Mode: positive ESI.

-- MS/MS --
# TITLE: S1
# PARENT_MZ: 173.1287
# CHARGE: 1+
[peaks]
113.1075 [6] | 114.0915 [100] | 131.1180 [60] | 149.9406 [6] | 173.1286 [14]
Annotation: The ion is C8H17N2O2+. Likely class: Carboxylic acids and derivatives. (p = 1.00). RT 2.4 min.
Assigned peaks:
m/z 113.1075 C6H13N2+ loss of C2H4O2
m/z 114.0915 C6H12NO+ loss of C2H5NO
m/z 131.1180 C6H15N2O+ loss of C2H2O
m/z 173.1286 C8H17N2O2+ precursor

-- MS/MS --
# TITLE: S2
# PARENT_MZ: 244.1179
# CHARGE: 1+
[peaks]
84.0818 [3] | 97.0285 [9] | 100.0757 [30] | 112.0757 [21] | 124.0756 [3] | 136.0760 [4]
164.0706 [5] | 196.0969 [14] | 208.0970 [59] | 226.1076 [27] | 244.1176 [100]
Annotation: The ion is C11H18NO5+. Likely class: Organooxygen compounds. (p = 0.99). RT 2.3 min.
Chance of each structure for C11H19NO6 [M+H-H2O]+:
O=C1CCCCN1CC1(O)OC(CO)C(O)C1O (in silico) (0.09)
O=C1CCCCN1CC1(O)OCC(O)C(O)C1O (in silico) (0.04)
something else (0.87)
Assigned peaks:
m/z 84.0818 C5H10N+
m/z 97.0285 C5H5O2+
m/z 100.0757 C5H10NO+
m/z 112.0757 C6H10NO+
m/z 124.0756 C7H10NO+
m/z 136.0760 C8H10NO+
m/z 164.0706 C9H10NO2+ loss of C2H8O3
m/z 196.0969 C10H14NO3+ loss of CH4O2
m/z 208.0970 C11H14NO3+ loss of 2 H2O
m/z 226.1076 C11H16NO4+ loss of H2O
m/z 244.1176 C11H18NO5+ precursor

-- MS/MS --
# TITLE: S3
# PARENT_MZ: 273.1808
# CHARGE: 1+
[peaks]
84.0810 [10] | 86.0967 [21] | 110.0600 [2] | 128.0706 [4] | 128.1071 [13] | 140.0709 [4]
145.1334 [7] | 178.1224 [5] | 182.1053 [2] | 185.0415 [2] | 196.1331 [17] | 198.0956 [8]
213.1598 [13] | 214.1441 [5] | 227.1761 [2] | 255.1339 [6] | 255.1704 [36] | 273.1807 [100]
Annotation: Ion C13H25N2O4+, likely [M+H]+ of C13H24N2O4; structure open. (p = 0.97). RT 2.3 min.
Chance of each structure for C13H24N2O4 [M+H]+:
CC(=O)NCCCCCNC(=O)CCCCC(=O)O (in silico) (0.19)
something else (0.81)
Assigned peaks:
m/z 84.0810 C5H10N+
m/z 86.0967 C5H12N+
m/z 110.0600 C6H8NO+
m/z 128.0706 C6H10NO2+
m/z 128.1071 C7H14NO+
m/z 140.0709 C7H10NO2+
m/z 145.1334 C7H17N2O+
m/z 178.1224 C11H16NO+ loss of C2H9NO3
m/z 196.1331 C11H18NO2+ loss of C2H7NO2
m/z 213.1598 C11H21N2O2+ loss of C2H4O2
m/z 214.1441 C11H20NO3+ loss of C2H5NO
m/z 227.1761 C12H23N2O2+ loss of CH2O2
m/z 255.1704 C13H23N2O3+ loss of H2O
m/z 273.1807 C13H25N2O4+ precursor

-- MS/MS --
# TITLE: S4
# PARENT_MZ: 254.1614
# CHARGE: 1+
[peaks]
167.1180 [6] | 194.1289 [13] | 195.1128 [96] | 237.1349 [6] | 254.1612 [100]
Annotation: The ion is C11H20N5O2+. Likely class: Carboxylic acids and derivatives. (p = 1.00). RT 2.4 min.
Assigned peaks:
m/z 167.1180 C9H15N2O+ loss of C2H5N3O
m/z 194.1289 C10H16N3O+ loss of CH4N2O
m/z 195.1128 C10H15N2O2+ loss of CH5N3
m/z 237.1349 C11H17N4O2+ loss of NH3
m/z 254.1612 C11H20N5O2+ precursor

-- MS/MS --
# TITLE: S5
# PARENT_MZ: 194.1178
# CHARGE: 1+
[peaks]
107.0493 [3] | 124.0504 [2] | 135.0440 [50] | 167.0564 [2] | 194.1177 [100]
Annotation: The ion is C11H16NO2+. (p = 0.99). RT 2.4 min.
Assigned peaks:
m/z 107.0493 C7H7O+ loss of C4H9NO
m/z 135.0440 C8H7O2+ loss of C3H9N
m/z 194.1177 C11H16NO2+ precursor

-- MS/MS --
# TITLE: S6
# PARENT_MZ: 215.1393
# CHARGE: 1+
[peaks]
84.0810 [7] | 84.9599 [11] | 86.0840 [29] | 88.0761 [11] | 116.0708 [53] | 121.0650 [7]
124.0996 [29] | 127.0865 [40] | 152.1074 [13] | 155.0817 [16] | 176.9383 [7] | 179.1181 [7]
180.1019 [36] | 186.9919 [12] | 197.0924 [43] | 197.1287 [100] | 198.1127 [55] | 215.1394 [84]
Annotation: Ion C10H19N2O3+, likely [M+H]+ of C10H18N2O3; structure open. (p = 0.76). RT 2.3 min.
Assigned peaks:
m/z 84.0810 C5H10N+
m/z 88.0761 C4H10NO+
m/z 116.0708 C5H10NO2+ loss of C5H9NO
m/z 121.0650 C8H9O+ loss of C2H10N2O2
m/z 127.0865 C6H11N2O+ loss of C4H8O2
m/z 152.1074 C9H14NO+ loss of CH5NO2
m/z 155.0817 C7H11N2O2+ loss of C3H8O
m/z 179.1181 C10H15N2O+ loss of 2 H2O
m/z 180.1019 C10H14NO2+ loss of H2O + NH3
m/z 197.1287 C10H17N2O2+ loss of H2O
m/z 198.1127 C10H16NO3+ loss of NH3
m/z 215.1394 C10H19N2O3+ precursor

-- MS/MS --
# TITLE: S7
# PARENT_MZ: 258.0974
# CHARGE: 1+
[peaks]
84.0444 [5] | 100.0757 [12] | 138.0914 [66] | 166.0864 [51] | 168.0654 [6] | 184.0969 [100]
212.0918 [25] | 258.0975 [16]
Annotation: Ion C11H16NO6+, likely [M+H]+ of C11H15NO6; structure open. (p = 0.89). RT 2.4 min.
Chance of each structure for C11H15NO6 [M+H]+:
2-(3,4-dimethyl-2,5-dioxopyrrolidin-1-yl)pentanedioic acid, CC1C(=O)N(C(CCC(=O)O)C(=O)O)C(=O)C1C (0.12)
2-(4-methyl-2,6-dioxopiperidin-1-yl)pentanedioic acid, CC1CC(=O)N(C(CCC(=O)O)C(=O)O)C(=O)C1 (0.10)
O=C(O)C(=O)CCCCN1C(=O)CCC1C(=O)O (in silico) (0.06)
something else (0.72)
Assigned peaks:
m/z 84.0444 C4H6NO+
m/z 100.0757 C5H10NO+
m/z 138.0914 C8H12NO+
m/z 166.0864 C9H12NO2+ loss of C2H4O4
m/z 168.0654 C8H10NO3+ loss of C3H6O3
m/z 184.0969 C9H14NO3+ loss of C2H2O3
m/z 212.0918 C10H14NO4+ loss of CH2O2
m/z 258.0975 C11H16NO6+ precursor

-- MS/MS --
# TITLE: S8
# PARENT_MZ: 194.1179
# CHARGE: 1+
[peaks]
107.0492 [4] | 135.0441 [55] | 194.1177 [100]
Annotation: The ion is C11H16NO2+. (p = 0.99). RT 2.3 min.
Assigned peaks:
m/z 107.0492 C7H7O+ loss of C4H9NO
m/z 135.0441 C8H7O2+ loss of C3H9N
m/z 194.1177 C11H16NO2+ precursor

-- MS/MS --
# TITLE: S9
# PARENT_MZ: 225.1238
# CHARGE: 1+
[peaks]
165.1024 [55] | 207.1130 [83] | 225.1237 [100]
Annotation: Ion C11H17N2O3+, likely [M+H]+ of C11H16N2O3; structure open. (p = 0.97). RT 2.4 min.
Assigned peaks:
m/z 165.1024 C9H13N2O+ loss of C2H4O2
m/z 207.1130 C11H15N2O2+ loss of H2O
m/z 225.1237 C11H17N2O3+ precursor

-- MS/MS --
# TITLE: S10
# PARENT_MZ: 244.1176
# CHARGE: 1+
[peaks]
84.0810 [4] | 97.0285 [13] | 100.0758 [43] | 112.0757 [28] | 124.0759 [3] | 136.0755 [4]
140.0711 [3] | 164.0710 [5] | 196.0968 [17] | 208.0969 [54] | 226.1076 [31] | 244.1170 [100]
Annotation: The ion is C11H18NO5+. Likely class: Organooxygen compounds. (p = 0.99). RT 2.4 min.
Chance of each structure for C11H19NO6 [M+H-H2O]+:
O=C1CCCCN1CC1(O)OC(CO)C(O)C1O (in silico) (0.09)
O=C1CCCCN1CC1(O)OCC(O)C(O)C1O (in silico) (0.04)
something else (0.87)
Assigned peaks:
m/z 84.0810 C5H10N+
m/z 97.0285 C5H5O2+
m/z 100.0758 C5H10NO+
m/z 112.0757 C6H10NO+
m/z 124.0759 C7H10NO+
m/z 136.0755 C8H10NO+
m/z 140.0711 C7H10NO2+
m/z 164.0710 C9H10NO2+ loss of C2H8O3
m/z 196.0968 C10H14NO3+ loss of CH4O2
m/z 208.0969 C11H14NO3+ loss of 2 H2O
m/z 226.1076 C11H16NO4+ loss of H2O
m/z 244.1170 C11H18NO5+ precursor

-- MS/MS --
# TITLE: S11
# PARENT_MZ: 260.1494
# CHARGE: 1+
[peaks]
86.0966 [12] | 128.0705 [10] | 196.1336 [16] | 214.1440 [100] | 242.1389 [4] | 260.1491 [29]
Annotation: Ion C12H22NO5+, likely [M+H]+ of C12H21NO5; structure open. Likely class: Carboxylic acids and derivatives. (p = 0.99). RT 2.3 min.
Assigned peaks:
m/z 86.0966 C5H12N+
m/z 128.0705 C6H10NO2+
m/z 196.1336 C11H18NO2+ loss of CH2O2 + H2O
m/z 214.1440 C11H20NO3+ loss of CH2O2
m/z 242.1389 C12H20NO4+ loss of H2O
m/z 260.1491 C12H22NO5+ precursor

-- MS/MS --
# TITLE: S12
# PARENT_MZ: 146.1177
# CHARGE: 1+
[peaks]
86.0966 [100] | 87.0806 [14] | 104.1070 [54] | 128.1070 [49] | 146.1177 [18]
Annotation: The ion is C7H16NO2+. (p = 1.00). RT 2.4 min.
Assigned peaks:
m/z 86.0966 C5H12N+ loss of C2H4O2
m/z 87.0806 C5H11O+ loss of C2H5NO
m/z 104.1070 C5H14NO+ loss of C2H2O
m/z 128.1070 C7H14NO+ loss of H2O
m/z 146.1177 C7H16NO2+ precursor

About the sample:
Source: Fusarium culmorum
Acquired on: Q-Exactive
Preparation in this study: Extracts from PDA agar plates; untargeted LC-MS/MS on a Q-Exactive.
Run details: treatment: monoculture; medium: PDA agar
Data set: Fusarium - Serratia Interaction
